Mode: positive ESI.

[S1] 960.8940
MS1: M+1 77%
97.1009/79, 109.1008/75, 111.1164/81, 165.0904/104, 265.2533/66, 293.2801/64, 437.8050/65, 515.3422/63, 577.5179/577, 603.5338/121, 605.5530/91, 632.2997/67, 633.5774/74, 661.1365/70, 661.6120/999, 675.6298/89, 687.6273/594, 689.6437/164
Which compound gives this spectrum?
triacylglycerol; TG 58:2; C61H114O6; [M+NH4]+. Sum composition; the individual chains are not resolved. It comes off at 854 s. Energy setting: 35.
Peak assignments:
- 689.6437 = C45H85O4+
- 687.6273 = C45H83O4+
- 661.6120 = C43H81O4+
- 633.5774 = C41H77O4+
- 603.5338 = C39H71O4+
- 577.5179 = C37H69O4+
- 165.0904 = C10H13O2+
- 111.1164 = C8H15+
- 109.1008 = C8H13+
- 97.1009 = C7H13+

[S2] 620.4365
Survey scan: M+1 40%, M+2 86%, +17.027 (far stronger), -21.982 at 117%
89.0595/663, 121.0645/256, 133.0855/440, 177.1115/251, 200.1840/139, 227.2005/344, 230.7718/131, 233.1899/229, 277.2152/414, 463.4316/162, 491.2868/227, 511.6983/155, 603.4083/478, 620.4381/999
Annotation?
C32H62NO10+; most likely C32H58O10 as [M+NH4]+. No structure assigned. It comes off at 857 s. Energy setting: 35.
Peak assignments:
- 620.4381 = precursor
- 603.4083 = C32H59O10+
- 277.2152 = C18H29O2+
- 233.1899 = C16H25O+
- 227.2005 = C14H27O2+
- 177.1115 = C8H17O4+
- 121.0645 = C8H9O+
- 89.0595 = C4H9O2+
Candidates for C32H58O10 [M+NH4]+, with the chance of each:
- Igepal CA, CC(C)(C)CC(C)(C)c1ccc(OCCOCCOCCOCCOCCOCCOCCOCCOCCO)cc1: 29%
- CCCCCCCCc1ccc(OCCOCCOCCOCCOCCOCCOCCOCCOCCO)cc1: 17%
- CCCCCCCCc1ccccc1OCCOCCOCCOCCOCCOCCOCCOCCOCCO: 3%
- none of these: 51%

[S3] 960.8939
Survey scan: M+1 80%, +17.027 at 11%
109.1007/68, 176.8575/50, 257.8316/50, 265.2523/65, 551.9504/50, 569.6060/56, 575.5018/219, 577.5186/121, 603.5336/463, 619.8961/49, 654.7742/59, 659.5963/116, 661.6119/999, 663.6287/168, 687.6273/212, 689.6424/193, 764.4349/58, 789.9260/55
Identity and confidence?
triacylglycerol; TG 58:2; C61H114O6; [M+NH4]+. It comes off at 860 s. Energy setting: 35.
Peak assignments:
- 689.6424 = C45H85O4+
- 687.6273 = C45H83O4+
- 663.6287 = C43H83O4+
- 661.6119 = C43H81O4+
- 659.5963 = C43H79O4+
- 603.5336 = C39H71O4+
- 577.5186 = C37H69O4+
- 575.5018 = C37H67O4+
- 265.2523 = C18H33O+
- 109.1007 = C8H13+

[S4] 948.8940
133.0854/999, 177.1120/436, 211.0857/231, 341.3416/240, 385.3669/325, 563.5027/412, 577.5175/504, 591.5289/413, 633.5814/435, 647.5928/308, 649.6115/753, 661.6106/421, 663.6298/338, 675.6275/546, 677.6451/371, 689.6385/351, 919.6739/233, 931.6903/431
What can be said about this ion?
C60H118NO6+; most likely C60H114O6 as [M+NH4]+. No structure assigned. Class: Glycerolipids. It comes off at 865 s. Energy setting: 35.
Peak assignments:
- 675.6275 = C44H83O4+
- 661.6106 = C43H81O4+
- 649.6115 = C42H81O4+
- 647.5928 = C42H79O4+
- 633.5814 = C41H77O4+
- 577.5175 = C37H69O4+
- 563.5027 = C36H67O4+
- 385.3669 = C24H49O3+
- 341.3416 = C22H45O2+

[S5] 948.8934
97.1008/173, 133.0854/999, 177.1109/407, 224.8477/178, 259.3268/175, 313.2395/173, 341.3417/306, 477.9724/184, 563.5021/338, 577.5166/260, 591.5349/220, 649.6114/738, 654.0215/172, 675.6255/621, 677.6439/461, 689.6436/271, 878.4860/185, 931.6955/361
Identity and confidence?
Best ion formula, uncertain: C60H118NO6+. It comes off at 869 s. Energy setting: 35.
Peak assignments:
- 689.6436 = C45H85O4+
- 677.6439 = C44H85O4+
- 675.6255 = C44H83O4+
- 649.6114 = C42H81O4+
- 591.5349 = C38H71O4+
- 577.5166 = C37H69O4+
- 563.5021 = C36H67O4+
- 341.3417 = C22H45O2+
- 313.2395 = C21H31NO+•
- 97.1008 = C7H13+

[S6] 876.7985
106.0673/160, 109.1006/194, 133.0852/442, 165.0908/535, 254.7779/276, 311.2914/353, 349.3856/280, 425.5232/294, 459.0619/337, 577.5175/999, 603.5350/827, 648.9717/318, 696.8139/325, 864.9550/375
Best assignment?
Best ion formula, uncertain: C55H106NO6+. It comes off at 870 s. Energy setting: 35.
Peak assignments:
- 603.5350 = C39H71O4+
- 577.5175 = C37H69O4+
- 165.0908 = C10H13O2+
- 109.1006 = C8H13+

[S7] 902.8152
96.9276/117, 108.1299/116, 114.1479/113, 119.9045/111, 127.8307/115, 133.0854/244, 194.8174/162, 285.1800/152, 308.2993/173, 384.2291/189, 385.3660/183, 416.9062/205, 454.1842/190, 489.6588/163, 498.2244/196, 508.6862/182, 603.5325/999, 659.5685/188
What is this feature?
Level 3: TG 54:3 | C57H104O6 | [M+NH4]+. It comes off at 870 s. Energy setting: 35.
Peak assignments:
- 603.5325 = C39H71O4+
- 385.3660 = C24H49O3+

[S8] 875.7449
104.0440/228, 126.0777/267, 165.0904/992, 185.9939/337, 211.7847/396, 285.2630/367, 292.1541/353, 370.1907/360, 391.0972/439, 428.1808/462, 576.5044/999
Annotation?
No annotation. It comes off at 870 s. Energy setting: 35.

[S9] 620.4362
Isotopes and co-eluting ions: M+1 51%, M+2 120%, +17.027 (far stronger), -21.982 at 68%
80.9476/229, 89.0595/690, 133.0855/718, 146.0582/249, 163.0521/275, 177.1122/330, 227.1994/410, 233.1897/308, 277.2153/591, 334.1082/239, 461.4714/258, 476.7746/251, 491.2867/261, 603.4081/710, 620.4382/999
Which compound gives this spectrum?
C32H62NO10+; most likely C32H58O10 as [M+NH4]+. No structure assigned. It comes off at 871 s. Energy setting: 35.
Peak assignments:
- 620.4382 = precursor
- 603.4081 = C32H59O10+
- 277.2153 = C18H29O2+
- 233.1897 = C16H25O+
- 227.1994 = C14H27O2+
- 177.1122 = C8H17O4+
- 89.0595 = C4H9O2+
Candidates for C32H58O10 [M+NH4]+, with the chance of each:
- Igepal CA, CC(C)(C)CC(C)(C)c1ccc(OCCOCCOCCOCCOCCOCCOCCOCCOCCO)cc1: 29%
- CCCCCCCCc1ccc(OCCOCCOCCOCCOCCOCCOCCOCCOCCO)cc1: 17%
- CCCCCCCCc1ccccc1OCCOCCOCCOCCOCCOCCOCCOCCOCCO: 3%
- none of these: 51%

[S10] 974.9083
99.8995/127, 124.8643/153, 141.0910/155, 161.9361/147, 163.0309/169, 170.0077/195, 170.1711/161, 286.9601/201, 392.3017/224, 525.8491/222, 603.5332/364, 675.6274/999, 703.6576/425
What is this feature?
Lipid: TG 59:2 (C62H116O6, [M+NH4]+). It comes off at 873 s. Energy setting: 35.
Peak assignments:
- 703.6576 = C46H87O4+
- 675.6274 = C44H83O4+
- 603.5332 = C39H71O4+
- 170.0077 = C6H4NO5+
- 141.0910 = C8H13O2+

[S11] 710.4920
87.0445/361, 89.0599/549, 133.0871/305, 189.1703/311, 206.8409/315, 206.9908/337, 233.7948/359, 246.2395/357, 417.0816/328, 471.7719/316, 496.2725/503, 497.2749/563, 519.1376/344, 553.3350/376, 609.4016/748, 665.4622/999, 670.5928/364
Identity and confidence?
Not annotated. It comes off at 876 s. Energy setting: 35.

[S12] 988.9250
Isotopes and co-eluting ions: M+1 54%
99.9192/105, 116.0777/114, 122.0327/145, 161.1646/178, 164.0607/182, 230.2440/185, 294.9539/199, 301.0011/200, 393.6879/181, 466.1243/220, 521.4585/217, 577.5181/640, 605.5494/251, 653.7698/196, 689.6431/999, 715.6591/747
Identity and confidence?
[M+NH4]+ of TG 60:2, C63H118O6 (rule-based lipid annotation). Sum composition; the individual chains are not resolved. It comes off at 878 s. Energy setting: 35.
Peak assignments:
- 715.6591 = C47H87O4+
- 689.6431 = C45H85O4+
- 605.5494 = C39H73O4+
- 577.5181 = C37H69O4+
- 164.0607 = C13H8+•

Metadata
Organism or sample type: Homo sapiens
MS platform: Obitrap ID-X Tribrid
Study design: Human tibial bone from four body donors was sampled fresh and again after skeletonisation outdoors at several post-mortem intervals. Metabolomics and lipidomics were run to find markers that separate fresh from decomposed bone and estimate the post-mortem interval.
Sample: method: reversed-phase C18, positive ESI, lipidomics; material: tibial bone; decomposition stage: Skeletonised; time: 219 days post-mortem; clinical group: deceased body donor
Study: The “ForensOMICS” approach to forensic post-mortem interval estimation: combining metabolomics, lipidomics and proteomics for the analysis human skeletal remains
